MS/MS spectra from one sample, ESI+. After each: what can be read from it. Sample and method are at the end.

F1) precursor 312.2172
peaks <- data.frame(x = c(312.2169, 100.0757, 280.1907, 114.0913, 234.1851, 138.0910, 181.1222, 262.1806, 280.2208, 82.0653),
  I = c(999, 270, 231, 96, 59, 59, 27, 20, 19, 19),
  ion = c("C17H30NO4+ (precursor)", "C5H10NO+", "C16H26NO3+ (loss of CH4O)", "C6H12NO+", "C15H24NO+ (loss of C2H6O3)", "C8H12NO+", "C11H17O2+", "C16H24NO2+ (loss of CH6O2)", NA, "C5H8N+"))
Result: Ion formula C17H30NO4+; adduct and structure open. tR 338 s.

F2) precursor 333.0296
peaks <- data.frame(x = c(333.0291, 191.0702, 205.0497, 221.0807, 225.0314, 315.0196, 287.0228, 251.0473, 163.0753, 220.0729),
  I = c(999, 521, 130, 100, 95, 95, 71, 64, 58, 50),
  ion = c("C14H15Cl2O5+ (precursor)", "C11H11O3+", "C11H9O4+ (piece *c1cc2cc(OC)cc(OC)c2c(=O)o1)", "C12H13O4+ (piece *Cc1cc2cc(OC)cc(OC)c2c(=O)o1)", "C11H10ClO3+", "C14H13Cl2O4+ (loss of H2O)", "C13H13Cl2O3+ (loss of CH2O2)", "C13H12ClO3+ (loss of CH3ClO2)", "C10H11O2+", NA))
Result: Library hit: 3-(3,3-dichloro-2-hydroxypropyl)-6,8-dimethoxyisochromen-1-one; C14H14Cl2O5; [M+H]+; COc1cc(OC)c2c(=O)oc(CC(O)C(Cl)Cl)cc2c1. Regioisomers cannot be ruled out by MS2. tR 349 s.

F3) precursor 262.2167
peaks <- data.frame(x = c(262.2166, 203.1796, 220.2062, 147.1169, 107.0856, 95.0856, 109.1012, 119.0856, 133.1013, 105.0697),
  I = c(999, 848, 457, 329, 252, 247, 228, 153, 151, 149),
  ion = c("C17H28NO+ (precursor)", "C15H23+ (loss of C2H5NO)", "C15H26N+ (loss of C2H2O)", "C11H15+", "C8H11+", "C7H11+", "C8H13+", "C9H11+", "C10H13+", "C8H9+"))
Result: Ion formula C17H28NO+; adduct and structure open. tR 353 s.

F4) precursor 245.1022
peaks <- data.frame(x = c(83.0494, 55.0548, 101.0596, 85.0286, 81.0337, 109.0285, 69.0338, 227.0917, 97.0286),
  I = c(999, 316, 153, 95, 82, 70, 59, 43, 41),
  ion = c("C5H7O+", NA, "C5H9O2+", "C4H5O2+", "C5H5O+", "C6H5O2+", "C4H5O+", NA, "C5H5O2+"))
Result: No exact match. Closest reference: 2-methyl-3-[(2S,3R,4S,5S,6R)-3,4,5-trihydroxy-6-(hydroxymethyl)oxan-2-yl]oxypyran-4-one, Cc1occc(=O)c1OC1OC(CO)C(O)C(O)C1O ([M+H]+ 289.0918), shifted by -43.9898 (-CO2). That gives C11H16O6 ([M+H]+). The scaffold is a hypothesis. tR 355 s.

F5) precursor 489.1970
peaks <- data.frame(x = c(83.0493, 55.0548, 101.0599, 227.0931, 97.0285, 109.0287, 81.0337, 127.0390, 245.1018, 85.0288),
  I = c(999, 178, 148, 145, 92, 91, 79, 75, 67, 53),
  ion = c("C5H7O+", "C4H7+", "C5H9O2+", NA, "C5H5O2+", "C6H5O2+", "C5H5O+", "C6H7O3+", "C11H17O6+", "C4H5O2+"))
Result: Ion formula C22H33O12+; adduct and structure open. tR 357 s.

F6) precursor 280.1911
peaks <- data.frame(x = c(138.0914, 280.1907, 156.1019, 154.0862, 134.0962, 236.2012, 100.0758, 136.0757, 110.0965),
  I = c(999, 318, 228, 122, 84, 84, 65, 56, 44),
  ion = c("C8H12NO+", "C16H26NO3+ (precursor)", "C8H14NO2+", "C8H12NO2+", "C9H12N+", "C15H26NO+ (loss of CO2)", "C5H10NO+", "C8H10NO+", "C7H12N+"))
Result: Ion formula C16H26NO3+; adduct and structure open. tR 360 s.

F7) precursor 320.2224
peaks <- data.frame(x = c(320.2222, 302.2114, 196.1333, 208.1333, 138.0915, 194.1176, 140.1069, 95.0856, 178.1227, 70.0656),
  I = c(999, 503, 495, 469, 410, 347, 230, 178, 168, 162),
  ion = c("C19H30NO3+ (precursor)", "C19H28NO2+ (loss of H2O)", "C11H18NO2+", "C12H18NO2+", "C8H12NO+", "C11H16NO2+", "C8H14NO+", "C7H11+", "C11H16NO+", "C4H8N+"))
Result: Ion formula C19H30NO3+; adduct and structure open. tR 362 s.
Chance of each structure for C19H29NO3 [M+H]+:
  CCCC1(O)C(=O)C(C)C(=O)N=C1C=CC(C)CC=CC(C)C 0.15
  Iromycin E, CCCC1=C(CC=C(C)CC=CC(C)C)N=C(O)C(C)(O)C1=O 0.09
  none of these 0.76

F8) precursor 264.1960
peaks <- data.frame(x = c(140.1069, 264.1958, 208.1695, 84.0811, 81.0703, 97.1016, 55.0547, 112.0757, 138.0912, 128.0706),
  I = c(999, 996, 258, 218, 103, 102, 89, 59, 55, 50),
  ion = c("C8H14NO+", "C16H26NO2+ (precursor)", "C13H22NO+ (loss of C3H4O)", "C5H10N+", "C6H9+", "C7H13+", "C4H7+", "C6H10NO+", "C8H12NO+", "C6H10NO2+"))
Result: Ion formula C16H26NO2+; adduct and structure open. tR 369 s.
Chance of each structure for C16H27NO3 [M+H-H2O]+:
  CC=CCCCCC(=O)C(C)C(=O)N1CCCC1CO 0.12
  none of these 0.88

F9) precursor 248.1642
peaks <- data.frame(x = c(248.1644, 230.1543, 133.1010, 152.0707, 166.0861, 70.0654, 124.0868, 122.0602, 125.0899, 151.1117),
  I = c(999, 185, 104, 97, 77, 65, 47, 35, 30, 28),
  ion = c("C15H22NO2+ (precursor)", "C15H20NO+ (loss of H2O)", "C10H13+", "C8H10NO2+ (loss of C7H12)", "C9H12NO2+ (loss of C6H10)", "C4H8N+", NA, "C7H8NO+", NA, "C10H15O+ (loss of C5H7NO)"))
Result: Ion formula C15H22NO2+; adduct and structure open. tR 372 s.

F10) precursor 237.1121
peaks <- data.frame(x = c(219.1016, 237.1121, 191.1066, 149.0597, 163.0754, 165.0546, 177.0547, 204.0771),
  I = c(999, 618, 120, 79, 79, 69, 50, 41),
  ion = c("C13H15O3+ (loss of H2O)", "C13H17O4+ (precursor)", "C12H15O2+ (loss of CH2O2)", "C9H9O2+ (loss of C4H8O2)", "C10H11O2+ (loss of C3H6O2)", "C9H9O3+ (loss of C4H8O)", "C10H9O3+ (loss of C3H8O)", NA))
Result: Ion formula C13H17O4+; adduct and structure open. tR 372 s.

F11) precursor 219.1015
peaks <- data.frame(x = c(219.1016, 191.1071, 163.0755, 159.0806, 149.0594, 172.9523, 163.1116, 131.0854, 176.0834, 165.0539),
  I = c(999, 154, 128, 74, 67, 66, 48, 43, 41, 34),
  ion = c("C13H15O3+ (precursor)", "C12H15O2+ (loss of CO)", "C10H11O2+ (loss of C3H4O)", "C11H11O+ (loss of C2H4O2)", "C9H9O2+ (loss of C4H6O)", NA, "C11H15O+ (loss of C2O2)", "C10H11+ (loss of C3H4O3)", "C11H12O2+•", "C9H9O3+ (loss of C4H6)"))
Result: Ion formula C13H15O3+; adduct and structure open. tR 373 s.

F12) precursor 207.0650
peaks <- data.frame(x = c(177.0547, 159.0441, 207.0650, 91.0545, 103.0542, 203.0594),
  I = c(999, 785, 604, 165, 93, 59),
  ion = c("C10H9O3+ (loss of CH2O)", "C10H7O2+ (loss of CH4O2)", "C11H11O4+ (precursor)", "C7H7+", "C8H7+", NA))
Result: Ion formula C11H11O4+; adduct and structure open. tR 377 s.

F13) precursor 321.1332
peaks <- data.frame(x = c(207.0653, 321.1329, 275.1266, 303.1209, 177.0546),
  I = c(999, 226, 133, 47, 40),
  ion = c("C11H11O4+ (piece *Cc1c(O)c2c(c(C)c1OC)COC2=O)", "C17H21O6+ (precursor)", NA, NA, "C10H9O3+"))
Result: C17H20O6, seen as [M+H]+. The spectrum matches mycophenolic acid, COc1c(C)c2c(c(O)c1CC=C(C)CCC(=O)O)C(=O)OC2 (MSI level 2). tR 380 s.

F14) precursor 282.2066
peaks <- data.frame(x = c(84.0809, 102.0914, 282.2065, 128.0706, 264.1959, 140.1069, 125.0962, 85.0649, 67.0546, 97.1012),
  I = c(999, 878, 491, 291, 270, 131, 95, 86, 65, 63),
  ion = c("C5H10N+", "C5H12NO+ (piece *N1CCCC1CO)", "C16H28NO3+ (precursor)", "C6H10NO2+ (piece *C(=O)N1CCCC1CO)", "C16H26NO2+ (loss of H2O)", "C8H14NO+", "C8H13O+ (piece *C(=O)CCCCC=CC)", "C5H9O+", "C5H7+", "C7H13+ (piece *CCCCC=CC)"))
Result: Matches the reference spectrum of 1-[2-(hydroxymethyl)pyrrolidin-1-yl]-2-methyldec-8-ene-1,3-dione. Formula C16H27NO3, ion [M+H]+, structure CC=CCCCCC(=O)C(C)C(=O)N1CCCC1CO. tR 385 s.

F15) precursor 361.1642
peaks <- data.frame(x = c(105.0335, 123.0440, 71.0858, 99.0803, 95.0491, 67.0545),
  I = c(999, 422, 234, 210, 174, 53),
  ion = c("C7H5O+", "C7H7O2+", "C5H11+", "C6H11O+", "C6H7O+", "C5H7+"))
Result: Ion formula C20H25O6+; adduct and structure open. tR 409 s.

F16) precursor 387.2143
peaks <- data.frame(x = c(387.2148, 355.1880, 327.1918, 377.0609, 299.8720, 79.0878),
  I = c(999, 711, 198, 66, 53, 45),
  ion = c("C21H32NaO5+ (precursor)", "C20H28NaO4+ (loss of CH4O)", "C19H28NaO3+ (loss of C2H4O2)", NA, NA, NA))
Result: Ion formula C21H32NaO5+; adduct and structure open. tR 414 s.
Chance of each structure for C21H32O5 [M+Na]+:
  COC1CCC2(C)C(=CC(O)C3C2OCC2(C)C(OC(C)=O)CCC32)C1 0.11
  none of these 0.89

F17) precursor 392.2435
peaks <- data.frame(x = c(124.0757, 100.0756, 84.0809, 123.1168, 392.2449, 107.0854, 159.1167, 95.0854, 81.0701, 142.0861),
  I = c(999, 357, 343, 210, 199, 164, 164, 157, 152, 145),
  ion = c("C7H10NO+", "C5H10NO+", "C5H10N+", "C9H15+", "C22H34NO5+ (precursor)", "C8H11+", "C12H15+", "C7H11+", "C6H9+", "C7H12NO2+"))
Result: Best ion formula, uncertain: C22H34NO5+. tR 421 s.

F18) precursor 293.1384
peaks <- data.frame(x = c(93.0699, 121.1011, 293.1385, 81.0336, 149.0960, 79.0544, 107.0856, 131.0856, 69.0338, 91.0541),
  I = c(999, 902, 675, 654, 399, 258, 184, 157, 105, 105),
  ion = c("C7H9+", "C9H13+", "C16H21O5+ (precursor)", "C5H5O+", "C10H13O+", "C6H7+", "C8H11+", "C10H11+", "C4H5O+", "C7H7+"))
Result: Ion formula C16H21O5+; adduct and structure open. tR 427 s.

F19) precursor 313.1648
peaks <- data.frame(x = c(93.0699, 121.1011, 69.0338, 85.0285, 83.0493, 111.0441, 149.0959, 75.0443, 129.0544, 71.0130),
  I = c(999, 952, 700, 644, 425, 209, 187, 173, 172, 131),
  ion = c("C7H9+", "C9H13+", "C4H5O+", "C4H5O2+", "C5H7O+", "C6H7O2+", "C10H13O+", "C3H7O2+", "C6H9O3+", "C3H3O2+"))
Result: C16H25O6+; most likely C16H24O6 as [M+H]+. No structure assigned. tR 434 s.
Chance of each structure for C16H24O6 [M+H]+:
  C=CC1(C)CCC=C(C)C(=O)OC2C(O)C(C)OC(O1)C2O 0.24
  C=CC1(C)CCC=C(C)C(=O)OC2C(C)OC(O1)C(O)C2O 0.09
  none of these 0.67

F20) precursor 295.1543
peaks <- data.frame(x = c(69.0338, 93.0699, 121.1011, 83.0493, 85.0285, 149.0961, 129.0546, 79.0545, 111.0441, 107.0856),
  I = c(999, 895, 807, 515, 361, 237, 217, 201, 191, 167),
  ion = c("C4H5O+", "C7H9+", "C9H13+", "C5H7O+", "C4H5O2+", "C10H13O+", "C6H9O3+", "C6H7+", "C6H7O2+", "C8H11+"))
Result: Ion formula C16H23O5+; adduct and structure open. tR 434 s.

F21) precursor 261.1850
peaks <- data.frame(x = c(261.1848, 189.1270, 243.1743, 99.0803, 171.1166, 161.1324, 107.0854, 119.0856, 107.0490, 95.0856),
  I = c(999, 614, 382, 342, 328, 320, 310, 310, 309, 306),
  ion = c("C17H25O2+ (precursor)", "C13H17O+ (loss of C4H8O)", "C17H23O+ (loss of H2O)", "C6H11O+", "C13H15+ (loss of C4H10O2)", "C12H17+", "C8H11+", "C9H11+", "C7H7O+", "C7H11+"))
Result: Ion formula C17H25O2+; adduct and structure open. tR 439 s.

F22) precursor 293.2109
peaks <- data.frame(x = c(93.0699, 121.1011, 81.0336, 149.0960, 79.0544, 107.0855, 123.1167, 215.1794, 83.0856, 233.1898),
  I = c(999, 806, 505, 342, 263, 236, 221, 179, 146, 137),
  ion = c("C7H9+", "C9H13+", "C5H5O+", "C10H13O+", "C6H7+", "C8H11+", "C9H15+", "C16H23+ (loss of C2H6O3)", "C6H11+", "C16H25O+ (loss of C2H4O2)"))
Result: Ion formula C18H29O3+; adduct and structure open. tR 440 s.

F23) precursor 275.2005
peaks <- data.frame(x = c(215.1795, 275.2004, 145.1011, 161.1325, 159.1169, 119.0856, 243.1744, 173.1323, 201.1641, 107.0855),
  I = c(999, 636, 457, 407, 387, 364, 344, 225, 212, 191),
  ion = c("C16H23+ (loss of C2H4O2)", "C18H27O2+ (precursor)", "C11H13+", "C12H17+", "C12H15+", "C9H11+", "C17H23O+ (loss of CH4O)", "C13H17+", "C15H21+ (loss of C3H6O2)", "C8H11+"))
Result: Ion formula C18H27O2+; adduct and structure open. tR 440 s.

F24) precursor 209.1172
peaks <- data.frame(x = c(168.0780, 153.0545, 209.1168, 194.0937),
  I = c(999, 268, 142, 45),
  ion = c("C9H12O3+•", "C8H9O3+ (loss of C4H8)", "C12H17O3+ (precursor)", NA))
Result: Ion formula C12H17O3+; adduct and structure open. tR 440 s.

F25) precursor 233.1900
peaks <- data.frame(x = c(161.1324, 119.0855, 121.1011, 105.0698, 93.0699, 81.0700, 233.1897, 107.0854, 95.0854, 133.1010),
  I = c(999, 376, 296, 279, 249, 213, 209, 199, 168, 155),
  ion = c("C12H17+ (loss of C4H8O)", "C9H11+", "C9H13+", "C8H9+", "C7H9+", "C6H9+", "C16H25O+ (precursor)", "C8H11+", "C7H11+", "C10H13+"))
Result: Ion formula C16H25O+; adduct and structure open. tR 441 s.

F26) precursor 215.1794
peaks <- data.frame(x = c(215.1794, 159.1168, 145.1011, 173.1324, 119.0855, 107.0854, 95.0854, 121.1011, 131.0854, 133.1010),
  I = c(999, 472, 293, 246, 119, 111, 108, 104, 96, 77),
  ion = c("C16H23+ (precursor)", "C12H15+ (loss of C4H8)", "C11H13+ (loss of C5H10)", "C13H17+ (loss of C3H6)", "C9H11+ (loss of C7H12)", "C8H11+", "C7H11+", "C9H13+ (loss of C7H10)", "C10H11+ (loss of C6H12)", "C10H13+ (loss of C6H10)"))
Result: Ion formula C16H23+; adduct and structure open. tR 441 s.

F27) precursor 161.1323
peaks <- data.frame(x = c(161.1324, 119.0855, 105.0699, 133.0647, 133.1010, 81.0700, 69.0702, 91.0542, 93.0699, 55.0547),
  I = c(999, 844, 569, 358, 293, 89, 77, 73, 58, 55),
  ion = c("C12H17+ (precursor)", "C9H11+ (loss of C3H6)", "C8H9+ (loss of C4H8)", NA, "C10H13+ (loss of C2H4)", "C6H9+ (loss of C6H8)", "C5H9+ (loss of C7H8)", "C7H7+ (loss of C5H10)", "C7H9+ (loss of C5H8)", "C4H7+"))
Result: Ion formula C12H17+; adduct and structure open. tR 442 s.
Chance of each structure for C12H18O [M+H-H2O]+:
  1-ethenyl-2-methyl-5-prop-1-en-2-ylcyclohex-2-en-1-ol, C=CC1(O)CC(C(=C)C)CC=C1C 0.07
  CC1(C)C2CC=C(C3(O)CC3)C1C2 0.07
  3-(6,6-dimethyl-2-bicyclo[3.1.1]hept-2-enyl)prop-2-en-1-ol, CC1(C)C2CC=C(C=CCO)C1C2 0.04
  4,7-dimethyl-2,3,4,4a,5,6-hexahydronaphthalen-2-ol, CC1=CC2=CC(O)CC(C)C2CC1 0.03
  none of these 0.79

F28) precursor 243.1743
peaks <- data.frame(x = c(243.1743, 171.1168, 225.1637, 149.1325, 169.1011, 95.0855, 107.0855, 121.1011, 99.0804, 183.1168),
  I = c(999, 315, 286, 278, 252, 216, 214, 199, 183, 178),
  ion = c("C17H23O+ (precursor)", "C13H15+ (loss of C4H8O)", "C17H21+ (loss of H2O)", "C11H17+ (loss of C6H6O)", "C13H13+ (loss of C4H10O)", "C7H11+", "C8H11+", "C9H13+", "C6H11O+", "C14H15+ (loss of C3H8O)"))
Result: Ion formula C17H23O+; adduct and structure open. tR 442 s.

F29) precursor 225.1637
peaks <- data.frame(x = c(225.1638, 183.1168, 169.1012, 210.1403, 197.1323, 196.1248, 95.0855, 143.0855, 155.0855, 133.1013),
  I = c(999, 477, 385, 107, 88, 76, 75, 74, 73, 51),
  ion = c("C17H21+ (precursor)", "C14H15+ (loss of C3H6)", "C13H13+ (loss of C4H8)", "C16H18+•", "C15H17+ (loss of C2H4)", "C15H16+•", "C7H11+", "C11H11+ (loss of C6H10)", "C12H11+ (loss of C5H10)", "C10H13+ (loss of C7H8)"))
Result: Ion formula C17H21+; adduct and structure open. Co-elutes with F28, which gives this ion as a fragment: possibly formed in the source. tR 443 s.

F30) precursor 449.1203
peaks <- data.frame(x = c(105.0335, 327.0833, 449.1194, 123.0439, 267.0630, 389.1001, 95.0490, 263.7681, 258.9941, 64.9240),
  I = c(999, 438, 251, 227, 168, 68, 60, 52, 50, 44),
  ion = c("C7H5O+", "C16H16NaO6+", "C23H22NaO8+ (precursor)", "C7H7O2+", "C14H12NaO4+", "C21H18NaO6+ (loss of C2H4O2)", "C6H7O+", NA, NA, NA))
Result: C23H22NaO8+; most likely C23H22O8 as [M+Na]+. No structure assigned. tR 444 s.
Chance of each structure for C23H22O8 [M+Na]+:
  HY-N2634, CC(=O)OC1C(OC(=O)c2ccccc2)C=CC(O)C1(O)COC(=O)c1ccccc1 0.18
  Uvaridacol A, CC(=O)OC1C(COC(=O)c2ccccc2)=CC(O)C(O)C1OC(=O)c1ccccc1 0.11
  Uvaridacol H, CC(=O)OC1C(O)C(OC(=O)c2ccccc2)C=CC1(O)COC(=O)c1ccccc1 0.10
  CC(=O)OC1C(OC(=O)c2ccccc2)C(COC(=O)c2ccccc2)=CC(O)C1O 0.05
  Uvarigranol E, CC(=O)OCC1(O)C(OC(=O)c2ccccc2)C=CC(OC(=O)c2ccccc2)C1O 0.04
  none of these 0.52

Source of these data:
MS platform: Q Exactive
Preparation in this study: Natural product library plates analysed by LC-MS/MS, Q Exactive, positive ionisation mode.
Study design: A library of natural product samples arranged in multi-well plates was profiled by LC-MS/MS in positive mode on a Q Exactive for GNPS spectral library building. No treatment comparison is designed.
This injection: material: natural product library plate; method: Q Exactive, positive mode
Project: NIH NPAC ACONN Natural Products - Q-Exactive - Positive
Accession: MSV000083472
